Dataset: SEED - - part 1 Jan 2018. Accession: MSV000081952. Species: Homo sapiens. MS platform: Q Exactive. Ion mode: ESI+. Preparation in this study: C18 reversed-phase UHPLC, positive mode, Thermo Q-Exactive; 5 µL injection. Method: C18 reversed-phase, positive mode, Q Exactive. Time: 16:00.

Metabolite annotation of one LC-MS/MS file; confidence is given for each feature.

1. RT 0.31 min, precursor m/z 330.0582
330.057	25	precursor
325.003	3
312.111	2
306.991	9
232.141	3
197.103	7
196.879	2
172.951	2
158.922	2
155.080	2
145.049	2
140.070	12	C7H10NO2+
133.049	3
118.086	100	C5H12NO2+
116.070	12	C5H10NO2+
97.029	2
84.081	2
70.065	15	C4H8N+
Assignment: The ion is C11H17KNO8+. This ion alone may not settle the call. Confidence 0.96.

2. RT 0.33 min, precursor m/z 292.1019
292.102	9	precursor
274.092	32	C11H16NO7+ (loss of H2O)
268.890	15
256.081	7	C11H14NO6+ (loss of 2 H2O)
232.081	13	C9H14NO6+ (loss of C2H4O2)
214.071	15	C9H12NO5+ (loss of C2H6O3)
197.044	44	C9H9O5+ (loss of C2H9NO3)
196.060	18	C9H10NO4+ (loss of C2H8O4)
179.034	24	C9H7O4+
178.050	12	C9H8NO3+
172.060	12	C7H10NO4+
168.065	7	C8H10NO3+
167.034	56	C8H7O4+
166.050	14	C8H8NO3+
154.050	9	C7H8NO3+
151.039	26	C8H7O3+
150.055	14	C8H8NO2+
138.055	10	C7H8NO2+
126.055	10	C6H8NO2+
123.044	13	C7H7O2+
121.028	100	C7H5O2+
120.044	7	C7H6NO+
110.060	9	C6H8NO+
103.039	14	C4H7O3+
85.028	8	C4H5O2+
84.044	10	C4H6NO+
70.065	17	C4H8N+
60.045	25	C2H6NO+
Assignment: The ion is C11H18NO8+. Confidence 1.00.

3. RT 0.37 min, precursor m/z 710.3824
710.383	18	precursor
526.297	4
467.261	21
380.229	29
372.224	3
339.166	6
321.155	3
283.176	44
282.144	8	C13H20N3O4+
264.134	14	C13H18N3O3+
252.133	3
244.129	28	C10H18N3O4+
236.139	3
195.113	5	C10H15N2O2+
186.124	24	C8H16N3O2+
185.092	42	C8H13N2O3+
167.081	3
157.097	89	C7H13N2O2+
155.081	10	C7H11N2O2+
147.076	15	C5H11N2O3+
130.050	3
129.102	56	C6H13N2O+
127.086	4
126.055	6	C6H8NO2+
98.060	3
84.081	7	C5H10N+
70.065	100	C4H8N+
60.045	6	C2H6NO+
Assignment: C31H52N9O10+; most likely C31H51N9O10 as [M+H]+. No structure assigned. Likely class: Polypeptides. Confidence 0.98.
Ranked candidates for C31H51N9O10 [M+H]+: NCCCCC(NC(=O)CNC(=O)C1CCCN1C(=O)C1CCCN1C(=O)C(N)CO)C(=O)N1CCCC1C(=O)NC(CCC(N)=O)C(=O)O (in silico) (0.13); something else (0.87)

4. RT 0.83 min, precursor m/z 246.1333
246.133	50	precursor
228.123	57	C11H18NO4+ (loss of H2O)
210.113	100	C11H16NO3+ (loss of 2 H2O)
209.994	5
200.128	5	C10H18NO3+ (loss of CH2O2)
192.102	20	C11H14NO2+ (loss of 3 H2O)
187.057	6
170.082	25	C8H12NO3+ (loss of C3H8O2)
164.107	8	C10H14NO+ (loss of CH6O4)
152.070	60	C8H10NO2+ (loss of C3H10O3)
144.102	27	C7H14NO2+
128.071	6	C6H10NO2+
126.091	35	C7H12NO+
110.060	6	C6H8NO+
103.038	6	C4H7O3+
101.060	11	C5H9O2+
100.076	7	C5H10NO+
98.097	21	C6H12N+
85.028	35	C4H5O2+
83.049	6	C5H7O+
82.065	8	C5H8N+
71.013	4	C3H3O2+
70.065	7	C4H8N+
55.055	6	C4H7+
54.916	4
53.897	4
Assignment: C11H20NO5+; most likely C11H19NO5 as [M+H]+. No structure assigned. Confidence 0.71.

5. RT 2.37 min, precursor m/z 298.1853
281.159	2
133.086	5	C6H13O3+
117.055	7	C5H9O3+
103.075	5	C5H11O2+
103.039	13	C4H7O3+
89.060	13	C4H9O2+
87.044	100	C4H7O2+
59.050	10	C3H7O+
Assignment: C12H28NO7+; most likely C12H24O7 as [M+NH4]+. No structure assigned. Confidence 0.86.
Ranked candidates for C12H24O7 [M+NH4]+: COCCOCCOCCOCCOCC(=O)OC (0.12); COCCOCCOCCOCC(=O)OCCOC (in silico) (0.09); something else (0.79)
